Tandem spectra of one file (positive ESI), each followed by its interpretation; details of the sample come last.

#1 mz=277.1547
136.0758 (100, C8H10NO+), 277.1550 (45, C15H21N2O3+ (precursor)), 249.1600 (27, C14H21N2O2+ loss of CO), 171.1129 (20, C8H15N2O2+), 107.0492 (16, C7H7O+), 232.1334 (9, C14H18NO2+ loss of CH3NO), 204.1385 (9, C13H18NO+ loss of C2H3NO2), 137.0791 (5), 120.0808 (4), 250.1634 (3), 156.0770 (3), 129.1023 (3), 213.0951 (2), 110.0714 (2)
Annotation: Ion formula C15H21N2O3+; adduct and structure open. Likely class: Carboxylic acids and derivatives. Estimated probability 1.00. RT 2.2 min.

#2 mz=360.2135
185.1650 (100, C10H21N2O+), 215.1393 (89, C10H19N2O3+), 201.1234 (57, C9H17N2O3+), 197.1285 (52, C10H17N2O2+), 118.0863 (44, C5H12NO2+), 229.1186 (39, C10H17N2O4+), 243.1342 (35, C11H19N2O4+), 343.0928 (28), 129.1024 (28), 213.1599 (26, C11H21N2O2+), 132.1020 (25, C6H14NO2+), 213.1234 (20, C10H17N2O3+), 183.1130 (20, C9H15N2O2+), 247.1290 (19, C10H19N2O5+), 148.0606 (17, C5H10NO4+), 217.1337 (15, C13H17N2O+), 183.1493 (15, C10H19N2O+), 120.0808 (13)
Annotation: Likely formula C16H29N3O6 ([M+H]+, ion C16H30N3O6+). Estimated probability 0.98. RT 2.1 min.

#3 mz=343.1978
343.1981 (100, C15H27N4O5+ (precursor)), 185.1286 (16, C9H17N2O2+), 325.1877 (14, C15H25N4O4+ loss of H2O), 254.1500 (14, C12H20N3O3+ loss of C3H7NO2), 272.1607 (12, C12H22N3O4+ loss of C3H5NO), 129.1023 (11), 228.1707 (8, C11H22N3O2+), 116.0707 (8, C5H10NO2+), 182.0925 (5, C8H12N3O2+), 140.0707 (5, C7H10NO2+), 132.1020 (5, C6H14NO2+), 110.0714 (4, C5H8N3+), 133.0860 (4, C6H13O3+), 184.1082 (4, C8H14N3O2+), 120.0809 (4), 130.0864 (4, C6H12NO2+), 326.0659 (4), 200.1028 (4, C8H14N3O3+)
Annotation: Best ion formula, uncertain: C15H27N4O5+. Estimated probability 0.81. RT 2.1 min.

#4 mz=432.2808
133.0861 (100, C6H13O3+), 177.1123 (27, C8H17O4+), 415.2542 (12, C18H39O10+ loss of NH3), 134.0893 (4), 221.1386 (4, C10H21O5+), 129.1024 (3), 131.0705 (3), 371.2281 (3), 175.0968 (2), 327.2023 (2)
Annotation: C18H38O10, seen as [M+NH4]+; assigned to Nonaethylene glycol, OCCOCCOCCOCCOCCOCCOCCOCCOCCO. Likely class: Organooxygen compounds. Estimated probability 0.92. RT 2.4 min.
Chance of each structure for C18H38O10 [M+NH4]+: Nonaethylene glycol, OCCOCCOCCOCCOCCOCCOCCOCCOCCO, p=92%; something else, p=8%

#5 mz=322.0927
230.0814 (100, C13H12NO3+ loss of C2H4O4), 165.0548 (96, C9H9O3+), 107.0492 (82, C7H7O+), 276.0869 (76, C14H14NO5+ loss of CH2O2), 214.0864 (65, C13H12NO2+), 129.1023 (53), 258.0764 (47, C14H12NO4+ loss of CH2O2 + H2O), 136.0758 (46, C8H10NO+), 123.0441 (36, C7H7O2+), 248.0920 (34, C13H14NO4+ loss of C2H2O3), 147.0442 (33, C9H7O2+), 240.1232 (32), 120.0808 (29), 182.0813 (27, C9H12NO3+), 170.0450 (24, C7H8NO4+), 212.0708 (21, C13H10NO2+), 166.0865 (20, C9H12NO2+), 119.0492 (20, C8H7O+)
Annotation: Ion formula C15H16NO7+; adduct and structure open. Estimated probability 1.00. RT 2.3 min.

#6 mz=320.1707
302.1601 (100, C14H24NO6+ loss of H2O), 200.1282 (80, C10H18NO3+), 182.1178 (50, C10H16NO2+), 103.0391 (24, C4H7O3+), 189.0759 (24, C8H13O5+), 114.0551 (14, C5H8NO2+), 218.1027 (14, C9H16NO5+), 115.0391 (12, C5H7O3+), 120.0809 (11), 116.0707 (10, C5H10NO2+), 303.1633 (10), 188.1283 (10, C9H18NO3+), 256.1545 (9, C13H22NO4+ loss of CH2O2 + H2O), 200.0919 (8, C9H14NO4+), 228.1233 (8, C11H18NO4+ loss of C3H8O3), 284.1494 (8, C14H22NO5+ loss of 2 H2O), 201.1317 (6), 206.1387 (5, C9H20NO4+)
Annotation: Likely formula C14H25NO7 ([M+H]+, ion C14H26NO7+). Likely class: Carboxylic acids and derivatives. Estimated probability 0.97. RT 2.5 min.

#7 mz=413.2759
199.1442 (100, C10H19N2O2+), 197.1286 (75, C10H17N2O2+), 169.1337 (62, C9H17N2O+), 171.1493 (38, C9H19N2O+), 215.1393 (35, C10H19N2O3+), 116.0707 (33, C5H10NO2+), 217.1550 (20, C10H21N2O3+), 296.1972 (18, C15H26N3O3+), 129.1024 (17), 298.2129 (9, C15H28N3O3+), 110.0714 (8, C5H8N3+), 253.1914 (7, C14H25N2O2+), 120.0809 (7), 200.1478 (6), 413.2770 (6, C20H37N4O5+ (precursor)), 198.1318 (5), 175.1190 (5, C6H15N4O2+), 130.0863 (5, C6H12NO2+)
Annotation: Likely formula C20H36N4O5 ([M+H]+, ion C20H37N4O5+). Estimated probability 0.97. RT 2.3 min.
Chance of each structure for C20H36N4O5 [M+H]+: CC(C)C(N)C(=O)NC(C(=O)NC(C(=O)N1CCCC1C(=O)O)C(C)C)C(C)C (in silico), p=10%; something else, p=90%

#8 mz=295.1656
232.1334 (100, C14H18NO2+ loss of CH5NO2), 277.1548 (78, C15H21N2O3+ loss of H2O), 231.1494 (30, C14H19N2O+ loss of CH2O2 + H2O), 249.1599 (22, C14H21N2O2+ loss of CH2O2), 214.1228 (16, C14H16NO+ loss of CH7NO3), 251.1756 (15, C14H23N2O2+ loss of CO2), 213.1387 (14, C14H17N2+ loss of CH6O4), 295.1654 (13, C15H23N2O4+ (precursor)), 233.1369 (8), 278.1583 (7), 188.1434 (7, C13H18N+), 239.1161 (3), 186.1278 (3), 207.1857 (3), 148.0757 (3), 130.0864 (2), 216.1384 (2), 122.0965 (2)
Annotation: Ion formula C15H23N2O4+; adduct and structure open. Estimated probability 1.00. RT 2.8 min.

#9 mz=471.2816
211.1443 (100, C11H19N2O2+), 183.1494 (65, C10H19N2O+), 358.1972 (60, C16H28N3O6+), 471.2824 (39, C22H39N4O7+ (precursor)), 261.1449 (32, C11H21N2O5+), 288.2035 (20), 129.1023 (18), 324.2285 (12, C17H30N3O3+), 175.1192 (10, C6H15N4O2+), 359.1569 (10, C14H23N4O7+), 212.0919 (9, C10H14NO4+), 409.2085 (9, C19H29N4O6+ loss of C3H10O), 359.2016 (8), 148.0605 (7, C5H10NO4+), 224.0921 (7, C11H14NO4+), 212.1481 (7), 357.2501 (7, C17H33N4O4+), 286.0375 (6)
Annotation: Likely formula C22H38N4O7 ([M+H]+, ion C22H39N4O7+). Likely class: Polypeptides. Estimated probability 0.95. RT 2.2 min.

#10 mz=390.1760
252.1232 (100, C13H18NO4+), 208.1333 (95, C12H18NO2+), 326.1600 (50, C16H24NO6+ loss of CH2O2 + H2O), 139.0390 (32, C7H7O3+), 328.1757 (32, C16H26NO6+ loss of CH2O3), 234.1127 (30), 280.1544 (22, C15H22NO4+), 206.1177 (20, C12H16NO2+), 308.1494 (20, C16H22NO5+ loss of CH6O4), 132.1020 (19, C6H14NO2+), 213.0759 (17, C10H13O5+), 259.0815 (16, C11H15O7+), 167.0340 (16, C8H7O4+), 280.1183 (15, C14H18NO5+), 169.0860 (15, C9H13O3+), 372.1656 (15, C17H26NO8+ loss of H2O), 298.1287 (15, C14H20NO6+ loss of C3H8O3), 140.0706 (14, C7H10NO2+)
Annotation: Ion formula C17H28NO9+; adduct and structure open. Estimated probability 0.99. RT 2.7 min.

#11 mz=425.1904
389.1710 (100, C20H25N2O6+ loss of 2 H2O), 341.1498 (90, C19H21N2O4+ loss of CH8O4), 263.1393 (29, C14H19N2O3+), 116.0707 (20, C5H10NO2+), 213.1235 (17, C10H17N2O3+), 390.1743 (16), 407.1814 (16, C20H27N2O7+ loss of H2O), 249.1599 (14, C14H21N2O2+), 214.1271 (13), 264.1231 (13, C14H18NO4+), 342.1532 (12), 136.0758 (11, C8H10NO+), 129.1022 (11), 120.0808 (10), 371.1603 (8, C20H23N2O5+ loss of 3 H2O), 215.1391 (7, C10H19N2O3+), 110.0714 (6), 156.0768 (5)
Annotation: Likely formula C20H28N2O8 ([M+H]+, ion C20H29N2O8+). Likely class: Carboxylic acids and derivatives. Estimated probability 0.96. RT 2.1 min.
Chance of each structure for C20H28N2O8 [M+H]+: O=C(CNC(Cc1ccccc1)C(=O)N1CCCC1C(=O)O)C(O)C(O)C(O)CO (in silico), p=16%; O=C(O)C1CCCN1C(=O)C(Cc1ccccc1)NCC1(O)OC(CO)C(O)C1O (in silico), p=3%; something else, p=81%

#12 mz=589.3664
589.3673 (100, C25H49N8O8+ (precursor)), 476.2835 (39, C19H38N7O7+), 129.1022 (10), 110.0714 (6, C5H8N3+), 241.1295 (6, C10H17N4O3+), 197.1286 (5, C10H17N2O2+), 477.2860 (5), 458.2730 (5, C19H36N7O6+), 263.1393 (5, C14H19N2O3+), 201.1236 (5, C9H17N2O3+), 372.2243 (4, C16H30N5O5+), 116.0706 (4, C5H10NO2+), 189.0872 (3, C7H13N2O4+), 169.1337 (3, C9H17N2O+), 328.2230 (3, C16H30N3O4+), 271.1768 (3, C12H23N4O3+), 120.0807 (3), 175.1191 (3, C6H15N4O2+)
Annotation: Likely formula C25H48N8O8 ([M+H]+, ion C25H49N8O8+). Estimated probability 0.92. RT 2.1 min.

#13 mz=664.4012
544.3455 (100, C24H46N7O7+), 213.1235 (93, C10H17N2O3+), 353.2186 (48), 424.2921 (39), 452.2870 (30, C22H38N5O5+), 325.2236 (27), 254.1501 (22, C12H20N3O3+), 407.2655 (18), 545.3482 (18), 431.2616 (13, C18H35N6O6+), 308.1969 (11, C16H26N3O3+), 169.1336 (10, C9H17N2O+), 197.1285 (10, C10H17N2O2+), 226.1552 (9, C11H20N3O2+), 628.3666 (8), 155.0816 (6, C7H11N2O2+), 116.0707 (6, C5H10NO2+), 379.2710 (6, C20H35N4O3+)
Annotation: Likely formula C32H53N7O8 ([M+H]+, ion C32H54N7O8+). Estimated probability 0.94. RT 2.6 min.

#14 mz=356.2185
356.2184 (100, C17H30N3O5+ (precursor)), 225.1236 (71, C11H17N2O3+), 243.1342 (63, C11H19N2O4+), 339.1919 (32, C17H27N2O5+ loss of NH3), 310.2128 (20, C16H28N3O3+ loss of CH2O2), 182.1177 (17, C10H16NO2+), 338.2074 (17, C17H28N3O4+ loss of H2O), 208.0970 (15, C11H14NO3+), 293.1864 (13, C16H25N2O3+ loss of CH5NO2), 129.1023 (12), 180.1020 (11, C10H14NO2+), 271.1291 (10, C12H19N2O5+ loss of C5H11N), 207.1129 (8, C11H15N2O2+), 320.1969 (8, C17H26N3O3+ loss of 2 H2O), 310.2494 (8), 114.0551 (7, C5H8NO2+), 112.0871 (7, C5H10N3+), 132.1021 (7, C6H14NO2+)
Annotation: Ion formula C17H30N3O5+; adduct and structure open. Likely class: Carboxylic acids and derivatives. Estimated probability 0.99. RT 2.5 min.

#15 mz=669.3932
481.2773 (100, C22H37N6O6+), 453.2823 (79), 311.1716 (63, C14H23N4O4+), 368.1932 (62), 499.2881 (44, C22H39N6O7+), 283.1766 (40, C13H23N4O3+), 340.1983 (29), 424.2556 (24), 212.1031 (24, C9H14N3O3+), 436.2556 (23), 669.4006 (23, C30H53N8O9+ (precursor)), 229.1296 (22, C9H17N4O3+), 566.3672 (21, C27H48N7O6+), 463.2665 (20), 594.3613 (19, C28H48N7O7+ loss of C2H5NO2), 482.2812 (18), 354.2140 (16), 382.2097 (15, C17H28N5O5+)
Annotation: Likely formula C30H52N8O9 ([M+H]+, ion C30H53N8O9+). Likely class: Polypeptides. Estimated probability 0.90. RT 2.7 min.

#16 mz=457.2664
358.1976 (100, C16H28N3O6+ loss of C5H9NO), 227.1028 (61, C10H15N2O4+), 197.1286 (36, C10H17N2O2+), 169.1337 (29, C9H17N2O+), 243.1342 (28, C11H19N2O4+), 457.2667 (24, C21H37N4O7+ (precursor)), 326.1713 (15, C15H24N3O5+), 199.1078 (14, C9H15N2O3+), 359.2007 (11), 229.1550 (10, C11H21N2O3+), 360.1924 (8, C19H26N3O4+ loss of C2H11NO3), 212.0920 (8, C10H14NO4+), 129.1022 (8), 413.2871 (7), 120.0809 (7), 136.0758 (7, C8H10NO+), 340.1869 (6, C16H26N3O5+), 261.1448 (6, C11H21N2O5+)
Annotation: Likely formula C21H36N4O7 ([M+H]+, ion C21H37N4O7+). Estimated probability 0.99. RT 2.5 min.

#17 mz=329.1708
285.1811 (100, C14H25N2O4+ loss of CO2), 128.0707 (84, C6H10NO2+), 130.0863 (59, C6H12NO2+), 222.1490 (38, C13H20NO2+), 221.1650 (30, C13H21N2O+), 267.1705 (21, C14H23N2O3+ loss of CH2O3), 201.1234 (17, C9H17N2O3+), 239.1755 (15, C13H23N2O2+ loss of C2H2O4), 169.1337 (12, C9H17N2O+), 140.1070 (12, C8H14NO+), 229.1549 (10, C11H21N2O3+), 286.1844 (10), 266.1389 (10, C14H20NO4+ loss of CH5NO2), 240.1596 (10, C13H22NO3+ loss of C2H3NO3), 129.1023 (9), 156.1021 (9, C8H14NO2+), 212.0919 (7, C10H14NO4+), 136.0758 (7, C8H10NO+)
Annotation: Likely formula C15H24N2O6 ([M+H]+, ion C15H25N2O6+). Estimated probability 0.88. RT 2.8 min.

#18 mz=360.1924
263.1393 (100, C14H19N2O3+ loss of C5H7NO), 360.1921 (37, C19H26N3O4+ (precursor)), 217.1338 (35, C13H17N2O+), 245.1287 (12, C14H17N2O2+), 264.1428 (10), 126.0550 (8, C6H8NO2+), 195.1130 (7, C10H15N2O2+), 201.1234 (7, C9H17N2O3+), 116.0707 (6, C5H10NO2+), 120.0809 (5), 132.1020 (4, C6H14NO2+), 215.1392 (4, C10H19N2O3+), 166.0865 (4), 185.1650 (4), 213.1235 (4), 183.1130 (3), 229.1185 (3), 129.1023 (3)
Annotation: Ion formula C19H26N3O4+; adduct and structure open. May be an in-source fragment. Estimated probability 1.00. RT 2.2 min.

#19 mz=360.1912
217.1338 (100, C13H17N2O+), 132.1020 (98, C6H14NO2+), 201.1234 (50, C9H17N2O3+), 183.1129 (38, C9H15N2O2+), 245.1287 (36, C14H17N2O2+), 213.1235 (21, C10H17N2O3+), 263.1393 (21, C14H19N2O3+ loss of C5H7NO), 116.0707 (20, C5H10NO2+), 120.0809 (16), 118.0863 (12, C5H12NO2+), 211.1080 (10, C10H15N2O3+), 133.1053 (9), 197.1286 (8, C10H17N2O2+), 218.1372 (7), 360.1920 (7, C19H26N3O4+ (precursor)), 229.1186 (7, C10H17N2O4+), 228.0869 (6), 129.1022 (5)
Annotation: Likely formula C19H25N3O4 ([M+H]+, ion C19H26N3O4+). Estimated probability 0.93. RT 2.8 min.
Chance of each structure for C19H25N3O4 [M+H]+: Pro-Phe-Pro, O=C(NC(Cc1ccccc1)C(=O)N1CCCC1C(=O)O)C1CCCN1, p=46%; Phe-Pro-Pro, NC(Cc1ccccc1)C(=O)N1CCCC1C(=O)N1CCCC1C(=O)O, p=19%; something else, p=35%

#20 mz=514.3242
298.1765 (100, C14H24N3O4+), 397.2451 (39, C19H33N4O5+), 199.1079 (37, C9H15N2O3+), 171.1130 (23, C8H15N2O2+), 199.1442 (22, C10H19N2O2+), 171.1493 (22, C9H19N2O+), 197.1286 (21, C10H17N2O2+), 369.2501 (18, C18H33N4O4+), 280.1659 (18, C14H22N3O3+), 296.1973 (16, C15H26N3O3+), 514.3245 (13, C24H44N5O7+ (precursor)), 169.1337 (12, C9H17N2O+), 299.1800 (11), 217.1550 (11, C10H21N2O3+), 413.2763 (9, C20H37N4O5+), 379.2344 (8, C19H31N4O4+), 398.2485 (6), 129.1023 (3)
Annotation: Likely formula C24H43N5O7 ([M+H]+, ion C24H44N5O7+). Likely class: Polypeptides. Estimated probability 1.00. RT 2.4 min.
Chance of each structure for C24H43N5O7 [M+H]+: CC(C)C(NC(=O)C(NC(=O)C(NC(=O)C1CCCN1C(=O)C(N)C(C)O)C(C)C)C(C)C)C(=O)O (in silico), p=11%; something else, p=89%

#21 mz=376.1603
238.1076 (100, C12H16NO4+), 194.1177 (45, C11H16NO2+), 358.1500 (29, C16H24NO8+ loss of H2O), 220.0971 (23), 312.1444 (21, C15H22NO6+ loss of CH2O2 + H2O), 256.1181 (21, C12H18NO5+), 139.0390 (18, C7H7O3+), 314.1600 (17, C15H24NO6+ loss of CH2O3), 340.1394 (17, C16H22NO7+ loss of 2 H2O), 192.1020 (11, C11H14NO2+), 167.0340 (10, C8H7O4+), 266.1025 (9, C13H16NO5+), 118.0863 (9, C5H12NO2+), 294.1338 (9, C15H20NO5+ loss of CH6O4), 239.1112 (9), 266.1389 (8, C14H20NO4+), 174.1126 (8, C8H16NO3+), 284.1131 (7, C13H18NO6+ loss of C3H8O3)
Annotation: Ion formula C16H26NO9+; adduct and structure open. Likely class: Carboxylic acids and derivatives. Estimated probability 0.99. RT 2.2 min.

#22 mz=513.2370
313.1219 (100, C14H21N2O4S+), 249.1236 (66, C13H17N2O3+), 173.1286 (34, C8H17N2O2+), 267.1164 (26), 201.1234 (23, C9H17N2O3+), 221.0923 (20, C11H13N2O3+), 295.1114 (18, C14H19N2O3S+), 348.1588 (11), 231.1131 (10, C13H15N2O2+), 314.1251 (10), 228.0868 (9, C10H14NO5+), 129.1023 (9), 166.0863 (8, C9H12NO2+), 175.0868 (7, C10H11N2O+), 470.3091 (7), 110.0714 (7, C5H8N3+), 296.0953 (7, C14H18NO4S+), 298.1763 (6, C14H24N3O4+)
Annotation: Likely formula C23H36N4O7S ([M+H]+, ion C23H37N4O7S+). Likely class: Carboxylic acids and derivatives. Estimated probability 0.99. RT 2.5 min.

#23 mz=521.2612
183.1494 (100, C10H19N2O+), 211.1443 (51, C11H19N2O2+), 293.1135 (46, C14H17N2O5+), 129.1024 (35), 340.1872 (21, C16H26N3O5+), 270.1339 (20, C13H20NO5+), 358.1977 (16, C16H28N3O6+), 243.1344 (13, C11H19N2O4+), 112.0759 (13, C6H10NO+), 521.2642 (13, C25H37N4O8+ (precursor)), 225.1600 (12, C12H21N2O2+), 203.0591 (12), 486.2254 (11, C25H32N3O7+ loss of H2O + NH3), 136.0758 (11, C8H10NO+), 247.1080 (10, C13H15N2O3+), 110.0714 (10, C5H8N3+), 261.1236 (10, C14H17N2O3+), 438.2034 (9, C24H28N3O5+ loss of CH9NO3)
Annotation: Likely formula C25H36N4O8 ([M+H]+, ion C25H37N4O8+). Likely class: Polypeptides. Estimated probability 0.94. RT 2.2 min.

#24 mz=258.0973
212.0918 (100, C10H14NO4+ loss of CH2O2), 166.0864 (34, C9H12NO2+ loss of C2H4O4), 194.0812 (31, C10H12NO3+ loss of CH2O2 + H2O), 113.0233 (10, C5H5O3+), 118.0863 (8, C5H12NO2+), 168.1020 (6, C9H14NO2+ loss of C2H2O4), 213.0953 (5), 258.0977 (5, C11H16NO6+ (precursor)), 148.0757 (4), 150.0915 (3), 122.0964 (2)
Annotation: Ion formula C11H16NO6+; adduct and structure open. Likely class: Carboxylic acids and derivatives. Estimated probability 1.00. RT 2.2 min.

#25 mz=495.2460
231.0977 (100, C9H15N2O5+), 203.1027 (33, C8H15N2O4+), 265.1548 (28, C14H21N2O3+), 166.0864 (13, C9H12NO2+), 232.1014 (6), 330.1661 (5, C14H24N3O6+), 140.0707 (4), 168.0657 (3), 185.0922 (3), 120.0808 (3), 266.1589 (2), 129.1022 (2)
Annotation: Likely formula C23H34N4O8 ([M+H]+, ion C23H35N4O8+). Estimated probability 1.00. RT 2.4 min.
Chance of each structure for C23H34N4O8 [M+H]+: CC(C)C(NC(=O)C(CCC(=O)O)NC(=O)C(N)C(C)O)C(=O)NC(Cc1ccccc1)C(=O)O (in silico), p=17%; something else, p=83%

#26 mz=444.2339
398.2290 (100, C19H32N3O6+ loss of CH2O2), 444.2345 (91, C20H34N3O8+ (precursor)), 285.1449 (21, C13H21N2O5+), 298.1288 (16, C14H20NO6+), 399.2325 (14), 270.1339 (14, C13H20NO5+), 380.2184 (12, C19H30N3O5+ loss of CH2O2 + H2O), 129.1023 (11), 331.1503 (11, C14H23N2O7+), 147.1129 (11, C6H15N2O2+), 136.0758 (10, C8H10NO+), 252.1234 (10, C13H18NO4+), 295.1291 (7, C14H19N2O5+), 267.1343 (7, C13H19N2O4+), 426.2233 (7, C20H32N3O7+ loss of H2O), 299.1388 (7, C17H19N2O3+), 313.1399 (6, C14H21N2O6+), 354.2391 (6, C18H32N3O4+ loss of C2H2O4)
Annotation: Likely formula C20H33N3O8 ([M+H]+, ion C20H34N3O8+). Likely class: Carboxylic acids and derivatives. Estimated probability 0.92. RT 2.4 min.

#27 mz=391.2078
271.1654 (100, C13H23N2O4+), 355.1866 (73, C17H27N2O6+ loss of 2 H2O), 112.0757 (64, C6H10NO+), 229.1549 (43, C11H21N2O3+), 120.0808 (17), 279.1342 (16, C14H19N2O4+), 149.0235 (13, C8H5O3+), 166.0864 (12, C9H12NO2+), 129.1022 (9), 356.1901 (9), 272.1690 (9), 232.1178 (7, C10H18NO5+), 225.1599 (6, C12H21N2O2+), 248.1283 (6, C14H18NO3+), 263.1391 (6, C14H19N2O3+), 110.0712 (5), 183.1495 (5, C10H19N2O+), 260.1028 (5)
Annotation: Best ion formula, uncertain: C17H31N2O8+. Estimated probability 0.52. RT 2.4 min.

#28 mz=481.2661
201.1235 (100, C9H17N2O3+), 173.1286 (55, C8H17N2O2+), 281.1499 (29, C14H21N2O4+), 481.2627 (21, C23H37N4O7+ (precursor)), 182.0814 (15, C9H12NO3+), 129.1023 (11), 326.1599 (10, C16H24NO6+), 300.1918 (9, C14H26N3O4+), 120.0809 (8), 263.1394 (8, C14H19N2O3+), 255.1705 (8, C13H23N2O3+), 110.0713 (7, C5H8N3+), 202.1272 (7), 136.0758 (7, C8H10NO+), 234.1239 (5, C12H16N3O2+), 224.1283 (5, C12H18NO3+), 166.0864 (5, C9H12NO2+), 116.0707 (4, C5H10NO2+)
Annotation: Likely formula C23H36N4O7 ([M+H]+, ion C23H37N4O7+). Estimated probability 0.96. RT 2.6 min.
Chance of each structure for C23H36N4O7 [M+H]+: CCC(C)C(NC(=O)C(N)CO)C(=O)NC(C(=O)NC(Cc1ccc(O)cc1)C(=O)O)C(C)C (in silico), p=6%; CC(C)CC(NC(=O)C(N)CO)C(=O)NC(C(=O)NC(Cc1ccc(O)cc1)C(=O)O)C(C)C (in silico), p=4%; something else, p=90%

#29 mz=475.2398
475.2404 (100, C20H35N4O9+ (precursor)), 201.1235 (64, C9H17N2O3+), 247.1292 (56, C10H19N2O5+), 229.1187 (54, C10H17N2O4+), 344.1459 (40, C14H22N3O7+), 129.1023 (36), 245.0772 (35, C9H13N2O6+), 132.1020 (28, C6H14NO2+), 175.1192 (26, C6H15N4O2+), 243.1343 (26, C11H19N2O4+), 249.1561 (26, C9H21N4O4+), 215.1030 (23, C9H15N2O4+), 231.0613 (21, C8H11N2O6+), 110.0714 (18, C5H8N3+), 362.1561 (15, C14H24N3O8+), 183.1129 (14, C9H15N2O2+), 187.1079 (13, C8H15N2O3+), 116.0708 (13, C5H10NO2+)
Annotation: Likely formula C20H34N4O9 ([M+H]+, ion C20H35N4O9+). Estimated probability 0.98. RT 2.1 min.

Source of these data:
Source: Paenibacillus sp. OK003
Acquired on: Q Exactive
Sample metadata: method: C18 reverse phase, positive mode, Q Exactive; extract: methanol-water (1:1); strain: Paenibacillus sp. OK003; medium: R2A; material: culture supernatant
Project: Populus trees 153 microbial isolates
